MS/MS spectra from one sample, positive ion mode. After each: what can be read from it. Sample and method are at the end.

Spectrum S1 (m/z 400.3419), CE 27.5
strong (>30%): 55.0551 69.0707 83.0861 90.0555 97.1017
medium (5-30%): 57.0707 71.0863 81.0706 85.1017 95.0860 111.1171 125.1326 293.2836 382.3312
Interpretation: The ion is C23H46NO4+. Likely class: Carboxylic acids and derivatives. (p = 1.00).
Peaks:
  55.0551 = C4H7+
  57.0707 = C4H9+
  69.0707 = C5H9+
  71.0863 = C5H11+
  81.0706 = C6H9+
  83.0861 = C6H11+
  85.1017 = C6H13+
  90.0555 = C3H8NO2+
  95.0860 = C7H11+
  97.1017 = C7H13+
  111.1171 = C8H15+
  125.1326 = C9H17+
  293.2836 = C20H37O+ loss of C3H9NO3
  382.3312 = C23H44NO3+ loss of H2O

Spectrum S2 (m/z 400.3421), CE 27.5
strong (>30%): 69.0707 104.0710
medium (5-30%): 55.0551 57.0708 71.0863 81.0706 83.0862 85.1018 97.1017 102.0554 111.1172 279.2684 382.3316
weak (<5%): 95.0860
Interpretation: The ion is C23H46NO4+. Likely class: Carboxylic acids and derivatives. (p = 1.00).
Peaks:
  55.0551 = C4H7+
  57.0708 = C4H9+
  69.0707 = C5H9+
  71.0863 = C5H11+
  81.0706 = C6H9+
  83.0862 = C6H11+
  85.1018 = C6H13+
  97.1017 = C7H13+
  102.0554 = C4H8NO2+
  104.0710 = C4H10NO2+
  111.1172 = C8H15+
  279.2684 = C19H35O+ loss of C4H11NO3
  382.3316 = C23H44NO3+ loss of H2O

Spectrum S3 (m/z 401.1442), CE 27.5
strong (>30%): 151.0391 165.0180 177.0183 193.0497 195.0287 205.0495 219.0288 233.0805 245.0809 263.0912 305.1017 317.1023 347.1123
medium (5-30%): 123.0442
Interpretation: Ion C18H25O10+, likely [M+H]+ of C18H24O10; structure open. Likely class: Organooxygen compounds. (p = 0.95).
Peaks:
  123.0442 = C7H7O2+
  151.0391 = C8H7O3+
  165.0180 = C8H5O4+
  177.0183 = C9H5O4+
  193.0497 = C10H9O4+
  195.0287 = C9H7O5+
  205.0495 = C11H9O4+ loss of C7H16O6
  219.0288 = C11H7O5+ loss of C7H18O5
  233.0805 = C13H13O4+ loss of C5H12O6
  263.0912 = C14H15O5+ loss of C4H10O5
  305.1017 = C16H17O6+ loss of C2H8O4
  317.1023 = C17H17O6+ loss of CH8O4
  347.1123 = C18H19O7+ loss of 3 H2O

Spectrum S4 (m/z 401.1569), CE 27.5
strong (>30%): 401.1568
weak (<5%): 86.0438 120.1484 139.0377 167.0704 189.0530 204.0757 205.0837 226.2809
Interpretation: Ion C20H26NaO7+, likely [M+Na]+ of C20H26O7; structure open. (p = 0.91).
Peaks:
  139.0377 = C5H8NaO3+
  167.0704 = C9H11O3+
  189.0530 = C9H10NaO3+
  204.0757 = C10H13NaO3+•
  205.0837 = C10H14NaO3+ loss of C10H12O4
  401.1568 = C20H26NaO7+ precursor
Ranked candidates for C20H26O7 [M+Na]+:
  4,7,9,9'-Tetrahydroxy-3,3'-dimethoxy-8-O-4'-neolignan, COc1cc(C(O)C(CO)Oc2ccc(CCCO)cc2OC)ccc1O 0.48
  something else 0.52

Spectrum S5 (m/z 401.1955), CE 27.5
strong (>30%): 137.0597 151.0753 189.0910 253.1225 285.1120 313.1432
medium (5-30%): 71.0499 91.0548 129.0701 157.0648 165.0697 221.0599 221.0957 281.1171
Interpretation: Ion C23H29O6+, likely [M+H]+ of C23H28O6; structure open. Likely class: 2-arylbenzofuran flavonoids. (p = 0.94).
Peaks:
  71.0499 = C4H7O+
  91.0548 = C7H7+
  129.0701 = C10H9+
  137.0597 = C8H9O2+
  151.0753 = C9H11O2+
  157.0648 = C11H9O+
  165.0697 = C13H9+
  189.0910 = C12H13O2+
  221.0957 = C16H13O+ loss of C7H16O5
  253.1225 = C17H17O2+ loss of C6H12O4
  281.1171 = C18H17O3+ loss of C5H12O3
  285.1120 = C17H17O4+ loss of C6H12O2
  313.1432 = C19H21O4+ loss of C4H8O2

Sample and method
Species named by the depositors: Callistemon rigidus
MS platform: Q Exactive
Study: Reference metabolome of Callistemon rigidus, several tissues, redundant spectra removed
